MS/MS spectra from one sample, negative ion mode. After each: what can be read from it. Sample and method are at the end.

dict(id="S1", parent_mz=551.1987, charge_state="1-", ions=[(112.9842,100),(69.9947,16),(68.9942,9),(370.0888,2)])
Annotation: Unknown. Retention 26.6 min. Energy setting: 21.5.

dict(id="S2", parent_mz=383.2593, charge_state="1-", ions=[(383.2592,100,"C25H35O3- precursor"),(163.1120,1,"C11H15O-"),(207.1385,1,"C13H19O2- loss of C12H16O"),(337.2176,1,"C23H29O2- loss of C2H6O"),(112.9843,1)])
Annotation: C25H35O3-; most likely C25H36O3 as [M-H]-. No structure assigned. Class: Benzene and substituted derivatives. Retention 28.2 min. Energy setting: 21.5.
Ranked candidates for C25H36O3 [M-H]-: CCOCc1cc(Cc2cc(C)cc(C(C)(C)C)c2O)c(O)c(C(C)(C)C)c1 (in silico): 0.06; CCOCc1cc(C(C)(C)C)cc(Cc2cc(C(C)(C)C)cc(C)c2O)c1O (in silico): 0.05; CCOC(c1cc(C)cc(C(C)(C)C)c1O)c1cc(C)cc(C(C)(C)C)c1O: 0.04; none of these: 0.85

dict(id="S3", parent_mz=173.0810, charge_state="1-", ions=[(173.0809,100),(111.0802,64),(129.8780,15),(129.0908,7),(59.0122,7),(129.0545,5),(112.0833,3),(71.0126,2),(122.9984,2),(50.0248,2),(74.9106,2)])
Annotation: Unknown. Retention 27.4 min. Energy setting: 21.5.

dict(id="S4", parent_mz=383.2592, charge_state="1-", ions=[(383.2592,100,"C25H35O3- precursor"),(163.1121,2,"C11H15O-"),(207.1392,1,"C13H19O2- loss of C12H16O"),(337.2146,1),(151.1525,1)])
Annotation: Ion formula C25H35O3-; adduct and structure open. Retention 27.4 min. Energy setting: 21.5.
Ranked candidates for C25H36O3 [M-H]-: CCOC(c1cc(C)cc(C(C)(C)C)c1O)c1cc(C)cc(C(C)(C)C)c1O: 0.15; none of these: 0.85

dict(id="S5", parent_mz=383.2593, charge_state="1-", ions=[(383.2592,100,"C25H35O3- precursor"),(163.1125,2,"C11H15O-"),(207.1383,1,"C13H19O2- loss of C12H16O"),(337.2179,1,"C23H29O2- loss of C2H6O"),(112.9841,1)])
Annotation: C25H35O3-; most likely C25H36O3 as [M-H]-. No structure assigned. Class: Benzene and substituted derivatives. Retention 29.1 min. Energy setting: 21.5.
Ranked candidates for C25H36O3 [M-H]-: CCOCc1cc(Cc2cc(C)cc(C(C)(C)C)c2O)c(O)c(C(C)(C)C)c1 (in silico): 0.06; CCOCc1cc(C(C)(C)C)cc(Cc2cc(C(C)(C)C)cc(C)c2O)c1O (in silico): 0.05; CCOC(c1cc(C)cc(C(C)(C)C)c1O)c1cc(C)cc(C(C)(C)C)c1O: 0.04; none of these: 0.85

dict(id="S6", parent_mz=293.1759, charge_state="1-", ions=[(236.1049,100,"C13H16O4-•"),(221.1543,60,"C14H21O2- loss of C3H4O2"),(293.1759,46,"C17H25O4- precursor"),(260.8778,15),(71.0124,9),(220.1459,8),(112.9840,4),(249.1874,3),(188.9253,3),(71.9539,2)])
Annotation: C17H25O4-; most likely C17H26O4 as [M-H]-. No structure assigned. Retention 26.2 min. Energy setting: 21.5.
Ranked candidates for C17H26O4 [M-H]-: CC(C)(C)C1=CC(O)(CCC(=O)O)C=C(C(C)(C)C)C1=O: 0.37; CCOC(=O)C1=CC(O)(C(C)(C)C)C(=O)C(C(C)(C)C)=C1: 0.04; (3,5-ditert-butyl-4-hydroxyphenyl) 3-hydroxypropanoate, CC(C)(C)c1cc(OC(=O)CCO)cc(C(C)(C)C)c1O: 0.04; none of these: 0.55

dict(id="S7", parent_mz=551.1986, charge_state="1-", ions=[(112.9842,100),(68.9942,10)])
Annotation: Not annotated. Retention 27.2 min. Energy setting: 21.5.

dict(id="S8", parent_mz=383.2592, charge_state="1-", ions=[(383.2592,100,"C25H35O3- precursor"),(163.1121,2,"C11H15O-"),(337.2171,1,"C23H29O2- loss of C2H6O"),(207.1383,1,"C13H19O2- loss of C12H16O"),(292.2678,1)])
Annotation: Ion formula C25H35O3-; adduct and structure open. Retention 26.7 min. Energy setting: 21.5.

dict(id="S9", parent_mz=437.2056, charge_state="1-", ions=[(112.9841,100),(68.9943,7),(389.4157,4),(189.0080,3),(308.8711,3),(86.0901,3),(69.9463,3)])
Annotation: No confident match or formula. Retention 28.3 min. Energy setting: 21.5.

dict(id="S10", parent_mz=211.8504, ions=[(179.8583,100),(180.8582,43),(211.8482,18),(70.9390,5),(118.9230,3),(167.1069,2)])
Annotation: No confident match or formula. Retention 29.5 min. Energy setting: 21.5.

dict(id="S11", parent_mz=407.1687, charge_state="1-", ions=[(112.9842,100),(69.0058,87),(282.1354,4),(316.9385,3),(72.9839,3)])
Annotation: No annotation. Retention 28.7 min. Energy setting: 21.5.

dict(id="S12", parent_mz=293.1759, charge_state="1-", ions=[(236.1050,100,"C13H16O4-•"),(221.1541,61,"C14H21O2- loss of C3H4O2"),(293.1764,46,"C17H25O4- precursor"),(260.8778,28),(112.9841,9),(71.0123,8),(220.1461,6),(166.8902,5),(236.1291,4),(249.1866,3),(133.1184,2)])
Annotation: C17H25O4-; most likely C17H26O4 as [M-H]-. No structure assigned. Retention 27.1 min. Energy setting: 21.5.
Ranked candidates for C17H26O4 [M-H]-: CC(C)(C)C1=CC(O)(CCC(=O)O)C=C(C(C)(C)C)C1=O: 0.37; CCOC(=O)C1=CC(O)(C(C)(C)C)C(=O)C(C(C)(C)C)=C1: 0.04; (3,5-ditert-butyl-4-hydroxyphenyl) 3-hydroxypropanoate, CC(C)(C)c1cc(OC(=O)CCO)cc(C(C)(C)C)c1O: 0.04; none of these: 0.55

dict(id="S13", parent_mz=383.2593, charge_state="1-", ions=[(383.2592,100,"C25H35O3- precursor"),(163.1124,2,"C11H15O-"),(207.1380,1,"C13H19O2- loss of C12H16O"),(337.2166,1,"C23H29O2- loss of C2H6O"),(112.9838,1)])
Annotation: C25H35O3-; most likely C25H36O3 as [M-H]-. No structure assigned. Class: Benzene and substituted derivatives. Retention 28.4 min. Energy setting: 21.5.
Ranked candidates for C25H36O3 [M-H]-: CCOCc1cc(Cc2cc(C)cc(C(C)(C)C)c2O)c(O)c(C(C)(C)C)c1 (in silico): 0.06; CCOCc1cc(C(C)(C)C)cc(Cc2cc(C(C)(C)C)cc(C)c2O)c1O (in silico): 0.05; CCOC(c1cc(C)cc(C(C)(C)C)c1O)c1cc(C)cc(C(C)(C)C)c1O: 0.04; none of these: 0.85

dict(id="S14", parent_mz=293.1758, charge_state="1-", ions=[(236.1049,100,"C13H16O4-•"),(221.1540,63,"C14H21O2- loss of C3H4O2"),(260.8776,52),(293.1759,52,"C17H25O4- precursor"),(112.9841,14),(220.1462,9),(71.0122,7),(166.8904,5),(108.0916,2)])
Annotation: C17H25O4-; most likely C17H26O4 as [M-H]-. No structure assigned. Retention 27.3 min. Energy setting: 21.5.
Ranked candidates for C17H26O4 [M-H]-: CC(C)(C)C1=CC(O)(CCC(=O)O)C=C(C(C)(C)C)C1=O: 0.37; CCOC(=O)C1=CC(O)(C(C)(C)C)C(=O)C(C(C)(C)C)=C1: 0.04; (3,5-ditert-butyl-4-hydroxyphenyl) 3-hydroxypropanoate, CC(C)(C)c1cc(OC(=O)CCO)cc(C(C)(C)C)c1O: 0.04; none of these: 0.55

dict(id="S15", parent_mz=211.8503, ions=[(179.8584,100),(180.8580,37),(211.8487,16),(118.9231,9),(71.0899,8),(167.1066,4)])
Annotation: No annotation. Retention 28.2 min. Energy setting: 21.5.

dict(id="S16", parent_mz=383.2592, charge_state="1-", ions=[(383.2591,100,"C25H35O3- precursor"),(163.1124,2,"C11H15O-"),(207.1384,1,"C13H19O2- loss of C12H16O"),(337.2156,1)])
Annotation: C25H35O3-; most likely C25H36O3 as [M-H]-. No structure assigned. Class: Benzene and substituted derivatives. Retention 27.6 min. Energy setting: 21.5.

dict(id="S17", parent_mz=383.2592, charge_state="1-", ions=[(383.2592,100,"C25H35O3- precursor"),(163.1121,2,"C11H15O-"),(207.1381,1,"C13H19O2- loss of C12H16O"),(337.2170,1,"C23H29O2- loss of C2H6O")])
Annotation: C25H35O3-; most likely C25H36O3 as [M-H]-. No structure assigned. Class: Benzene and substituted derivatives. Retention 26.1 min. Energy setting: 21.5.

dict(id="S18", parent_mz=383.2593, charge_state="1-", ions=[(383.2592,100,"C25H35O3- precursor"),(163.1119,2,"C11H15O-"),(207.1385,1,"C13H19O2- loss of C12H16O"),(337.2180,1,"C23H29O2- loss of C2H6O"),(112.9841,1)])
Annotation: C25H35O3-; most likely C25H36O3 as [M-H]-. No structure assigned. Class: Benzene and substituted derivatives. Retention 28.9 min. Energy setting: 21.5.
Ranked candidates for C25H36O3 [M-H]-: CCOCc1cc(Cc2cc(C)cc(C(C)(C)C)c2O)c(O)c(C(C)(C)C)c1 (in silico): 0.06; CCOCc1cc(C(C)(C)C)cc(Cc2cc(C(C)(C)C)cc(C)c2O)c1O (in silico): 0.05; CCOC(c1cc(C)cc(C(C)(C)C)c1O)c1cc(C)cc(C(C)(C)C)c1O: 0.04; none of these: 0.85

dict(id="S19", parent_mz=383.2593, charge_state="1-", ions=[(383.2592,100,"C25H35O3- precursor"),(163.1122,2,"C11H15O-"),(207.1382,1,"C13H19O2- loss of C12H16O"),(337.2171,1,"C23H29O2- loss of C2H6O"),(290.3215,1),(75.0443,1,"C3H7O2-"),(58.0122,1),(139.8771,1)])
Annotation: C25H35O3-; most likely C25H36O3 as [M-H]-. No structure assigned. Class: Benzene and substituted derivatives. Retention 26.3 min. Energy setting: 21.5.

dict(id="S20", parent_mz=383.2592, charge_state="1-", ions=[(383.2591,100,"C25H35O3- precursor"),(207.1383,1,"C13H19O2- loss of C12H16O"),(163.1125,1,"C11H15O-"),(337.2160,1)])
Annotation: C25H35O3-; most likely C25H36O3 as [M-H]-. No structure assigned. Class: Benzene and substituted derivatives. Retention 26.9 min. Energy setting: 21.5.

dict(id="S21", parent_mz=383.2593, charge_state="1-", ions=[(383.2592,100,"C25H35O3- precursor"),(163.1124,1,"C11H15O-"),(207.1385,1,"C13H19O2- loss of C12H16O"),(337.2178,1,"C23H29O2- loss of C2H6O")])
Annotation: C25H35O3-; most likely C25H36O3 as [M-H]-. No structure assigned. Class: Benzene and substituted derivatives. Retention 28.7 min. Energy setting: 21.5.

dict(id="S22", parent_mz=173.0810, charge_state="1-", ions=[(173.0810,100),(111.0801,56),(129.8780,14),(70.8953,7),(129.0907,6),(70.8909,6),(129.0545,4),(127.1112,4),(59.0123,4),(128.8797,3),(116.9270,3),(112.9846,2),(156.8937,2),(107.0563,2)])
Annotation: No annotation. Retention 27.2 min. Energy setting: 21.5.

dict(id="S23", parent_mz=383.2593, charge_state="1-", ions=[(383.2591,100,"C25H35O3- precursor"),(163.1126,2,"C11H15O-"),(337.2172,1,"C23H29O2- loss of C2H6O"),(207.1380,1,"C13H19O2- loss of C12H16O")])
Annotation: C25H35O3-; most likely C25H36O3 as [M-H]-. No structure assigned. Class: Benzene and substituted derivatives. Retention 27.8 min. Energy setting: 21.5.

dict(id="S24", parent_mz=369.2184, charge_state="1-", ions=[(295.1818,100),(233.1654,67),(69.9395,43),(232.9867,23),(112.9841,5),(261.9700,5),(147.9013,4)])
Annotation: No annotation. Retention 29.4 min. Energy setting: 21.5.

dict(id="S25", parent_mz=293.1759, charge_state="1-", ions=[(236.1049,100,"C13H16O4-•"),(221.1543,72,"C14H21O2- loss of C3H4O2"),(293.1766,45,"C17H25O4- precursor"),(260.8777,44),(112.9844,20),(71.0123,10),(220.1463,9),(166.8902,6),(77.0369,2)])
Annotation: C17H25O4-; most likely C17H26O4 as [M-H]-. No structure assigned. Retention 26.6 min. Energy setting: 21.5.
Ranked candidates for C17H26O4 [M-H]-: CC(C)(C)C1=CC(O)(CCC(=O)O)C=C(C(C)(C)C)C1=O: 0.37; CCOC(=O)C1=CC(O)(C(C)(C)C)C(=O)C(C(C)(C)C)=C1: 0.04; (3,5-ditert-butyl-4-hydroxyphenyl) 3-hydroxypropanoate, CC(C)(C)c1cc(OC(=O)CCO)cc(C(C)(C)C)c1O: 0.04; none of these: 0.55

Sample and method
Species: Solanum lycopersicum
Acquired on: Thermo Q Exactive Plus Orbitrap
Study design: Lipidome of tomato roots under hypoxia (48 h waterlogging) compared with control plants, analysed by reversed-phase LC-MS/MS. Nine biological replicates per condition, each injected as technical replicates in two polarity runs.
Strain: Moneymaker
Method: C30 reversed phase, negative mode
Extract: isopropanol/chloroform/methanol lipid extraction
Treatment: hypoxia (48 h waterlogging)
Material: roots
Project: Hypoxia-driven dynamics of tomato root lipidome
